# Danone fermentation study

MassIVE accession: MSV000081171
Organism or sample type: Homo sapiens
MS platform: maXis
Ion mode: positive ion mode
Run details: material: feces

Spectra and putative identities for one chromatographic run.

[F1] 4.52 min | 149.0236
(149.023,999) [C8H5O3+ precursor] (105.033,185) [C7H5O+ loss of CO2] (121.029,106) [C7H5O2+ loss of CO] (79.000,30) (89.065,27) (122.032,26)
Assignment: The ion is C8H5O3+.

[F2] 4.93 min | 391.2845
(373.275,999) [C24H37O3+ loss of H2O] (355.264,708) [C24H35O2+ loss of 2 H2O] (309.258,567) [C23H33+ loss of CH6O4] (391.285,269) [C24H39O4+ precursor] (374.279,258) (337.253,256) [C24H33O+ loss of 3 H2O] (356.265,188) (145.102,156) [C11H13+] (310.261,119) (199.149,70) [C15H19+ loss of C9H20O4]
Assignment: 12-Ketolithocholic acid, C24H38O4, [M+H]+, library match (level 2). SMILES CC(CCC(=O)O)C1CCC2C3CCC4CC(O)CCC4(C)C3CC(=O)C12C. (Steroids and steroid derivatives)

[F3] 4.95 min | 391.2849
(373.275,999) [C24H37O3+ loss of H2O] (355.263,848) [C24H35O2+ loss of 2 H2O] (309.257,748) [C23H33+ loss of CH6O4] (374.277,291) (391.284,243) [C24H39O4+ precursor] (356.267,210) (337.254,185) [C24H33O+ loss of 3 H2O] (310.264,173) (145.100,90) [C11H13+] (199.150,84)
Assignment: Putatively 12-Ketolithocholic acid (C24H38O4, [M+H]+): CC(CCC(=O)O)C1CCC2C3CCC4CC(O)CCC4(C)C3CC(=O)C12C. Compound class: Lipids and lipid-like molecules > Steroids and steroid derivatives.

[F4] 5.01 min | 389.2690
(371.259,999) [C24H35O3+ loss of H2O] (325.252,343) [C23H33O+ loss of CH2O2 + H2O] (372.263,242) (147.116,212) [C11H15+] (353.249,148) [C24H33O2+ loss of 2 H2O] (145.101,85) [C11H13+] (121.099,68) (373.274,65) (335.240,65) (307.239,56)
Assignment: The ion is C24H37O4+. Class: Steroids and steroid derivatives.

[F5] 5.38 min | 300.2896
(282.280,999) [C18H36NO+ loss of H2O] (264.269,175) [C18H34N+ loss of 2 H2O] (283.282,140) (281.153,116) (188.023,92) (95.080,85) (110.978,81) (195.046,79) (79.057,70) (97.101,66) [C7H13+]
Assignment: Likely formula C18H37NO2 ([M+H]+, ion C18H38NO2+).

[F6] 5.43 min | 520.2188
(149.060,999) [C9H9O2+] (293.102,290) [C15H17O6+] (337.132,148) [C20H19NO4+•] (150.065,146) (193.086,140) [C11H13O3+] (105.033,65) [C7H5O+] (294.106,32) (194.087,29) (503.195,27) (338.133,27)
Assignment: Likely formula C26H30O10 ([M+NH4]+, ion C26H34NO10+). Class: Benzene and substituted derivatives.
Chance of each structure for C26H30O10 [M+NH4]+: O=C(CCC(=O)OCCOCCOC(=O)c1ccccc1)OCCOCCOC(=O)c1ccccc1 (in silico) 0.23 | not listed 0.77

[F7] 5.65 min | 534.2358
(149.060,999) [C9H9O2+] (307.119,393) [C16H19O6+] (193.085,241) [C11H13O3+] (150.062,130) (351.146,99) (531.364,81) (308.122,62) (113.061,35) (513.328,30) (352.150,29)
Assignment: Likely formula C27H32O10 ([M+NH4]+, ion C27H36NO10+).
Chance of each structure for C27H32O10 [M+NH4]+: O=C(CCCC(=O)OCCOCCOC(=O)c1ccccc1)OCCOCCOC(=O)c1ccccc1 (in silico) 0.20 | not listed 0.80

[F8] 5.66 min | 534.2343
(149.060,999) [C9H9O2+] (307.117,254) [C16H19O6+] (193.086,128) [C11H13O3+] (150.063,89) (105.033,72) [C7H5O+] (308.123,69) (351.144,64) [C18H23O7+ loss of C9H13NO3] (531.363,60) (534.234,47) [C27H36NO10+ precursor] (532.376,30)
Assignment: Likely formula C27H32O10 ([M+NH4]+, ion C27H36NO10+). Class: Benzene and substituted derivatives.
Chance of each structure for C27H32O10 [M+NH4]+: O=C(CCCC(=O)OCCOCCOC(=O)c1ccccc1)OCCOCCOC(=O)c1ccccc1 (in silico) 0.20 | not listed 0.80

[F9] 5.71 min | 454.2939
(313.274,999) [C19H37O3+ loss of C2H8NO4P] (454.294,500) [C21H45NO7P+ precursor] (314.278,178) (436.285,146) (282.279,127) [C18H36NO+ loss of C3H9O6P] (393.235,73) (155.010,70) [C3H8O5P+] (216.063,59) [C5H15NO6P+] (437.280,59) (198.053,40) [C5H13NO5P+]
Assignment: lysophosphatidylethanolamine; LPE 16:0; C21H44NO7P; [M+H]+.

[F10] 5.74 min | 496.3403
(184.074,999) [C5H15NO4P+] (496.342,825) [C24H51NO7P+ precursor] (104.107,435) [C5H14NO+] (101.066,113) (185.078,103) (125.001,84) (209.142,78) (313.273,69) [C19H37O3+ loss of C5H14NO4P] (478.314,66) (434.182,64)
Assignment: Level 3: LPC 16:0 | C24H50NO7P | [M+H]+.

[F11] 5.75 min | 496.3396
(496.339,999) [C24H51NO7P+ precursor] (184.073,686) [C5H15NO4P+] (104.106,135) (86.098,132) (125.000,101) [C2H6O4P+] (313.281,66) (478.321,52) (101.067,49) (104.088,45) (493.564,43)
Assignment: lysophosphatidylcholine; LPC 16:0; C24H50NO7P; [M+H]+.

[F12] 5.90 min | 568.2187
(149.060,999) [C9H9O2+] (341.102,380) [C19H17O6+] (193.086,272) [C11H13O3+] (227.175,115) (566.429,100) (381.096,85) [C21H17O7+ loss of C9H17NO3] (150.062,79) (453.348,72) (342.110,64) [C22H16NO3+] (295.079,45) [C14H15O7+]
Assignment: Likely formula C30H30O10 ([M+NH4]+, ion C30H34NO10+). Class: Benzene and substituted derivatives.
Chance of each structure for C30H30O10 [M+NH4]+: O=C(OCCOCCOC(=O)c1ccccc1C(=O)OCCOCCOC(=O)c1ccccc1)c1ccccc1 (in silico) 0.15 | O=C(OCCOCCOC(=O)c1ccc(C(=O)OCCOCCOC(=O)c2ccccc2)cc1)c1ccccc1 (in silico) 0.06 | not listed 0.79

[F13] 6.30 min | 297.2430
(279.232,999) [C18H31O2+ loss of H2O] (153.127,469) [C10H17O+ loss of C8H16O2] (280.236,279) (251.237,242) [C17H31O+ loss of CH2O2] (261.223,195) (183.139,182) (95.087,139) (121.102,129) (81.070,129) [C6H9+] (135.116,125) [C10H15+ loss of C8H18O3]
Assignment: Likely formula C18H32O3 ([M+H]+, ion C18H33O3+).

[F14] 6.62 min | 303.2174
(145.086,999) [C7H13O3+ loss of C9H18O2] (89.023,854) [C3H5O3+] (201.149,155) [C11H21O3+ loss of C5H10O2] (146.088,63) (219.157,41) (90.027,35) (303.220,17) (107.033,16) (173.079,14) (191.090,13)
Assignment: Likely formula C16H30O5 ([M+H]+, ion C16H31O5+). Class: Fatty Acyls.
Chance of each structure for C16H30O5 [M+H]+: dibutyl 2-butoxybutanedioate, CCCCOC(=O)CC(OCCCC)C(=O)OCCCC 0.50 | bis(2-methylpropyl) 2-(2-methylpropoxy)butanedioate, CC(C)COC(=O)CC(OCC(C)C)C(=O)OCC(C)C 0.15 | not listed 0.35

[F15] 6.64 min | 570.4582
(570.459,999) [C29H64NO9+ precursor] (553.430,453) [C29H61O9+ loss of NH3] (133.086,225) [C6H13O3+] (89.060,189) [C4H9O2+] (554.437,135) (177.111,82) [C8H17O4+] (371.225,75) (85.100,70) [C6H13+] (270.316,35) [C18H40N+] (271.262,33) [C17H35O2+]
Assignment: Likely formula C29H60O9 ([M+NH4]+, ion C29H64NO9+). Class: Organooxygen compounds.
Chance of each structure for C29H60O9 [M+NH4]+: CCCCCCCCCCCCCOCCOCCOCCOCCOCCOCCOCCOCCO 0.33 | CC(C)CCCCCCCCCCOCCOCCOCCOCCOCCOCCOCCOCCO 0.07 | not listed 0.60

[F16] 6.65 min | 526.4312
(526.432,999) [C27H60NO8+ precursor] (509.404,945) [C27H57O8+ loss of NH3] (89.059,453) (133.086,394) (510.410,348) (177.112,201) (327.202,189) [C14H31O8+ loss of C13H29N] (85.101,84) [C6H13+] (511.416,70) (221.138,58)
Assignment: Likely formula C27H56O8 ([M+NH4]+, ion C27H60NO8+). Class: Organooxygen compounds.
Chance of each structure for C27H56O8 [M+NH4]+: CCCCCCCCCCCCCOCCOCCOCCOCCOCCOCCOCCO 0.23 | CC(C)CCCCCCCCCCOCCOCCOCCOCCOCCOCCOCCO 0.16 | not listed 0.61

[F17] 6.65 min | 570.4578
(570.457,999) [C29H64NO9+ precursor] (553.429,552) [C29H61O9+ loss of NH3] (89.059,223) [C4H9O2+] (133.086,214) [C6H13O3+] (554.436,166) (371.226,101) [C16H35O9+ loss of C13H29N] (177.113,94) [C8H17O4+] (85.101,54) [C6H13+] (183.210,43) [C13H27+] (270.318,39)
Assignment: Likely formula C29H60O9 ([M+NH4]+, ion C29H64NO9+). Class: Organooxygen compounds.
Chance of each structure for C29H60O9 [M+NH4]+: CCCCCCCCCCCCCOCCOCCOCCOCCOCCOCCOCCOCCO 0.33 | CC(C)CCCCCCCCCCOCCOCCOCCOCCOCCOCCOCCOCCO 0.07 | not listed 0.60

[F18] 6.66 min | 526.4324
(526.432,999) [C27H60NO8+ precursor] (509.406,909) [C27H57O8+ loss of NH3] (510.407,243) (133.086,213) (89.060,194) (327.201,186) [C14H31O8+ loss of C13H29N] (177.113,142) (511.412,53) (85.101,50) [C6H13+] (221.140,47)
Assignment: Likely formula C27H56O8 ([M+NH4]+, ion C27H60NO8+). Class: Organooxygen compounds.
Chance of each structure for C27H56O8 [M+NH4]+: CCCCCCCCCCCCCOCCOCCOCCOCCOCCOCCOCCO 0.23 | CC(C)CCCCCCCCCCOCCOCCOCCOCCOCCOCCOCCO 0.16 | not listed 0.61

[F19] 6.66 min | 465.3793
(465.381,999) [C25H53O7+ precursor] (133.086,845) (89.060,782) (283.176,735) [C12H27O7+ loss of C13H26] (177.112,434) (183.211,260) [C13H27+] (85.101,182) [C6H13+] (271.264,163) [C17H35O2+ loss of C8H18O5] (99.116,142) (134.091,130)
Assignment: Likely formula C25H52O7 ([M+H]+, ion C25H53O7+).
Chance of each structure for C25H52O7 [M+H]+: CCCCCCCCCCCCCOCCOCCOCCOCCOCCOCCO 0.34 | CC(C)CCCCCCCCCCOCCOCCOCCOCCOCCOCCO 0.13 | not listed 0.53

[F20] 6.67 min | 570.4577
(570.458,999) [C29H64NO9+ precursor] (553.430,407) [C29H61O9+ loss of NH3] (89.060,229) [C4H9O2+] (133.087,201) (554.436,124) (177.113,77) [C8H17O4+] (371.229,66) [C16H35O9+ loss of C13H29N] (85.101,49) [C6H13+] (183.210,48) [C13H27+] (271.264,39) [C17H35O2+]
Assignment: Likely formula C29H60O9 ([M+NH4]+, ion C29H64NO9+). Class: Organooxygen compounds.
Chance of each structure for C29H60O9 [M+NH4]+: CCCCCCCCCCCCCOCCOCCOCCOCCOCCOCCOCCOCCO 0.33 | CC(C)CCCCCCCCCCOCCOCCOCCOCCOCCOCCOCCOCCO 0.07 | not listed 0.60

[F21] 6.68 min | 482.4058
(465.379,999) [C25H53O7+ loss of NH3] (482.408,430) [C25H56NO7+ precursor] (89.060,357) (283.176,287) [C12H27O7+ loss of C13H29N] (133.086,269) (466.381,232) (177.112,171) (183.210,67) [C13H27+] (284.180,60) (467.383,53)
Assignment: Likely formula C25H52O7 ([M+NH4]+, ion C25H56NO7+). Class: Organooxygen compounds.
Chance of each structure for C25H52O7 [M+NH4]+: CCCCCCCCCCCCCOCCOCCOCCOCCOCCOCCO 0.33 | CC(C)CCCCCCCCCCOCCOCCOCCOCCOCCOCCO 0.15 | not listed 0.52

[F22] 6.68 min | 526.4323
(526.431,999) [C27H60NO8+ precursor] (509.405,992) [C27H57O8+ loss of NH3] (510.410,332) (133.086,299) (89.060,298) (327.201,187) [C14H31O8+ loss of C13H29N] (177.111,180) (85.102,91) [C6H13+] (315.289,74) (511.413,73)
Assignment: Likely formula C27H56O8 ([M+NH4]+, ion C27H60NO8+). Class: Organooxygen compounds.
Chance of each structure for C27H56O8 [M+NH4]+: CCCCCCCCCCCCCOCCOCCOCCOCCOCCOCCOCCO 0.23 | CC(C)CCCCCCCCCCOCCOCCOCCOCCOCCOCCOCCO 0.16 | not listed 0.61

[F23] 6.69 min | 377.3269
(195.123,999) [C8H19O5+ loss of C13H26] (377.326,919) [C21H45O5+ precursor] (133.085,462) (89.060,417) (85.101,142) [C6H13+] (113.132,110) [C8H17+] (127.148,91) [C9H19+] (107.070,90) [C4H11O3+] (177.113,90) (99.117,82) [C7H15+]
Assignment: Likely formula C21H44O5 ([M+H]+, ion C21H45O5+). Class: Organooxygen compounds.
Chance of each structure for C21H44O5 [M+H]+: 2-[2-[2-(2-tridecoxyethoxy)ethoxy]ethoxy]ethanol, CCCCCCCCCCCCCOCCOCCOCCOCCO 0.43 | 2-[2-[2-[2-(11-methyldodecoxy)ethoxy]ethoxy]ethoxy]ethanol, CC(C)CCCCCCCCCCOCCOCCOCCOCCO 0.05 | not listed 0.52

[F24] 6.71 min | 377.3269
(195.123,999) [C8H19O5+ loss of C13H26] (377.327,815) [C21H45O5+ precursor] (89.059,456) (133.085,394) (85.101,205) [C6H13+] (177.112,160) (151.098,106) (113.131,82) (107.072,62) (183.209,39)
Assignment: Likely formula C21H44O5 ([M+H]+, ion C21H45O5+). Class: Organooxygen compounds.
Chance of each structure for C21H44O5 [M+H]+: 2-[2-[2-(2-tridecoxyethoxy)ethoxy]ethoxy]ethanol, CCCCCCCCCCCCCOCCOCCOCCOCCO 0.43 | 2-[2-[2-[2-(11-methyldodecoxy)ethoxy]ethoxy]ethoxy]ethanol, CC(C)CCCCCCCCCCOCCOCCOCCOCCO 0.05 | not listed 0.52

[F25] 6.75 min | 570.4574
(570.458,999) [C29H64NO9+ precursor] (553.432,470) [C29H61O9+ loss of NH3] (133.086,166) [C6H13O3+] (89.060,155) [C4H9O2+] (554.434,144) (371.227,86) [C16H35O9+ loss of C13H29N] (177.112,80) [C8H17O4+] (85.101,42) [C6H13+] (271.263,38) [C17H35O2+] (221.138,37) [C10H21O5+]
Assignment: Likely formula C29H60O9 ([M+NH4]+, ion C29H64NO9+). Class: Organooxygen compounds.
Chance of each structure for C29H60O9 [M+NH4]+: CCCCCCCCCCCCCOCCOCCOCCOCCOCCOCCOCCOCCO 0.33 | CC(C)CCCCCCCCCCOCCOCCOCCOCCOCCOCCOCCOCCO 0.07 | not listed 0.60

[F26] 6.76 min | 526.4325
(526.432,999) [C27H60NO8+ precursor] (509.406,978) [C27H57O8+ loss of NH3] (510.409,339) (89.060,255) (327.202,244) [C14H31O8+ loss of C13H29N] (133.086,240) (177.111,142) (511.411,74) (271.263,60) [C17H35O2+] (315.290,52)
Assignment: Likely formula C27H56O8 ([M+NH4]+, ion C27H60NO8+). Class: Organooxygen compounds.
Chance of each structure for C27H56O8 [M+NH4]+: CCCCCCCCCCCCCOCCOCCOCCOCCOCCOCCOCCO 0.23 | CC(C)CCCCCCCCCCOCCOCCOCCOCCOCCOCCOCCO 0.16 | not listed 0.61

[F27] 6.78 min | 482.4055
(465.378,999) [C25H53O7+ loss of NH3] (482.405,381) [C25H56NO7+ precursor] (466.384,272) (283.176,217) [C12H27O7+ loss of C13H29N] (89.060,201) (133.086,170) (177.112,95) (467.386,56) (271.261,52) (183.208,36)
Assignment: Likely formula C25H52O7 ([M+NH4]+, ion C25H56NO7+). Class: Organooxygen compounds.
Chance of each structure for C25H52O7 [M+NH4]+: CCCCCCCCCCCCCOCCOCCOCCOCCOCCOCCO 0.33 | CC(C)CCCCCCCCCCOCCOCCOCCOCCOCCOCCO 0.15 | not listed 0.52

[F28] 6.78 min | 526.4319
(526.430,999) [C27H60NO8+ precursor] (509.405,741) [C27H57O8+ loss of NH3] (89.059,314) (510.410,286) (133.086,268) (327.202,225) [C14H31O8+ loss of C13H29N] (177.113,109) (183.213,48) (221.139,42) (271.262,42) [C17H35O2+]
Assignment: Likely formula C27H56O8 ([M+NH4]+, ion C27H60NO8+). Class: Organooxygen compounds.
Chance of each structure for C27H56O8 [M+NH4]+: CCCCCCCCCCCCCOCCOCCOCCOCCOCCOCCOCCO 0.23 | CC(C)CCCCCCCCCCOCCOCCOCCOCCOCCOCCOCCO 0.16 | not listed 0.61

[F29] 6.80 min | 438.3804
(421.351,999) [C23H49O6+ loss of NH3] (239.148,368) [C10H23O6+ loss of C13H29N] (422.357,248) (133.086,221) (89.060,218) (438.381,143) [C23H52NO6+ precursor] (183.211,57) [C13H27+] (315.288,43) (177.116,41) (85.100,36)
Assignment: Likely formula C23H48O6 ([M+NH4]+, ion C23H52NO6+). Class: Organooxygen compounds.
Chance of each structure for C23H48O6 [M+NH4]+: 2-[2-[2-[2-(2-tridecoxyethoxy)ethoxy]ethoxy]ethoxy]ethanol, CCCCCCCCCCCCCOCCOCCOCCOCCOCCO 0.37 | CCCCCCCCCCC(C)COCCOCCOCCOCCOCCO (in silico) 0.03 | not listed 0.60

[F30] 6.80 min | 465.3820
(89.061,999) (133.087,942) (283.175,912) [C12H27O7+ loss of C13H26] (465.381,735) [C25H53O7+ precursor] (177.113,411) (183.211,190) [C13H27+] (271.264,167) [C17H35O2+ loss of C8H18O5] (111.116,140) [C8H15+] (85.102,109) [C6H13+] (377.329,109)
Assignment: Likely formula C25H52O7 ([M+H]+, ion C25H53O7+).
Chance of each structure for C25H52O7 [M+H]+: CCCCCCCCCCCCCOCCOCCOCCOCCOCCOCCO 0.34 | CC(C)CCCCCCCCCCOCCOCCOCCOCCOCCOCCO 0.13 | not listed 0.53

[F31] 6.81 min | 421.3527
(239.149,999) [C10H23O6+ loss of C13H26] (421.352,938) [C23H49O6+ precursor] (89.060,728) (133.086,635) (177.111,228) (151.097,148) [C6H15O4+] (85.102,109) [C6H13+] (127.150,92) (271.262,90) (240.152,88)
Assignment: Level 3: related to the [M+H]+ ion of Laureth-5, CCCCCCCCCCCCOCCOCCOCCOCCOCCO, with +CH2 (+14.0157 Da). So [M+H]+ of C23H48O6. Likely change: one more CH2 (methylated form or homolog). Treat the relationship as a lead only. May be an in-source fragment of F29.

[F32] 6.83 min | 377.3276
(195.122,999) [C8H19O5+ loss of C13H26] (377.327,594) [C21H45O5+ precursor] (89.059,542) (133.085,288) (177.112,133) (151.097,105) [C6H15O4+] (107.072,83) (85.101,74) [C6H13+] (196.126,69) (99.115,61)
Assignment: Likely formula C21H44O5 ([M+H]+, ion C21H45O5+). Class: Organooxygen compounds.
Chance of each structure for C21H44O5 [M+H]+: 2-[2-[2-(2-tridecoxyethoxy)ethoxy]ethoxy]ethanol, CCCCCCCCCCCCCOCCOCCOCCOCCO 0.43 | 2-[2-[2-[2-(11-methyldodecoxy)ethoxy]ethoxy]ethoxy]ethanol, CC(C)CCCCCCCCCCOCCOCCOCCOCCO 0.05 | not listed 0.52

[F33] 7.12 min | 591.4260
(411.362,999) [C29H47O+ loss of C6H12O6] (412.366,297) (591.425,108) [C35H59O7+ precursor] (429.373,86) [C29H49O2+ loss of C6H10O5] (589.430,53) (413.372,49) (393.348,24) (430.373,16) (157.102,13) (394.357,11)
Assignment: Likely formula C35H58O7 ([M+H]+, ion C35H59O7+).
Chance of each structure for C35H58O7 [M+H]+: CCC(CCC(C)C1CCC2C3C(=O)C=C4CC(OC5OC(CO)C(O)C(O)C5O)CCC4(C)C3CCC12C)C(C)C 0.47 | not listed 0.53

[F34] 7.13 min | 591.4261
(411.363,999) [C29H47O+ loss of C6H12O6] (412.366,317) (591.425,136) [C35H59O7+ precursor] (429.373,71) [C29H49O2+ loss of C6H10O5] (413.369,54) (430.376,29) (589.427,15) (393.351,10)
Assignment: Likely formula C35H58O7 ([M+H]+, ion C35H59O7+).
Chance of each structure for C35H58O7 [M+H]+: CCC(CCC(C)C1CCC2C3C(=O)C=C4CC(OC5OC(CO)C(O)C(O)C5O)CCC4(C)C3CCC12C)C(C)C 0.47 | not listed 0.53

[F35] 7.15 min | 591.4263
(411.363,999) [C29H47O+ loss of C6H12O6] (412.367,308) (591.427,133) [C35H59O7+ precursor] (429.373,72) [C29H49O2+ loss of C6H10O5] (413.370,48) (430.376,23) (589.433,15)
Assignment: Likely formula C35H58O7 ([M+H]+, ion C35H59O7+).
Chance of each structure for C35H58O7 [M+H]+: CCC(CCC(C)C1CCC2C3C(=O)C=C4CC(OC5OC(CO)C(O)C(O)C5O)CCC4(C)C3CCC12C)C(C)C 0.47 | not listed 0.53

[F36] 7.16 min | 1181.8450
(411.363,999) [C29H47O+] (591.425,510) (412.365,221) (592.436,170) (429.371,76) [C29H49O2+] (593.430,62) (413.375,35) (430.373,19) (591.361,19) (258.152,18)
Assignment: The ion is C70H117O14+.

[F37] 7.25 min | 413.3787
(395.367,999) [C29H47+ loss of H2O] (413.378,692) [C29H49O+ precursor] (411.366,343) (396.370,319) (109.101,269) [C8H13+] (133.102,180) [C10H13+] (81.071,158) (149.063,152) (177.163,140) [C13H21+] (149.132,122) [C11H17+]
Assignment: The ion is C29H49O+.
Chance of each structure for C29H48O [M+H]+: Vitamin D5, C=C1CCC(O)CC1=CC=C1CCCC2(C)C1CCC2C(C)CCC(CC)C(C)C 0.04 | 4,4-dimethyl-5alpha-cholesta-8,24-dien-3beta-ol, CC(C)=CCCC(C)C1CCC2C3=C(CCC21C)C1(C)CCC(O)C(C)(C)C1CC3 0.04 | 29-Norlanosterol, CC(C)=CCCC(C)C1CCC2(C)C3=C(CCC12C)C1(C)CCC(O)C(C)C1CC3 0.04 | not listed 0.88

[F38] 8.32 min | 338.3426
(338.342,999) [C22H44NO+ precursor] (321.316,168) [C22H41O+ loss of NH3] (83.086,87) [C6H11+] (97.102,70) [C7H13+] (303.305,47) [C22H39+ loss of H2O + NH3] (85.101,39) [C6H13+] (121.101,33) [C9H13+] (111.117,31) [C8H15+] (114.092,28) (123.116,28) [C9H15+]
Assignment: The ion is C22H44NO+.
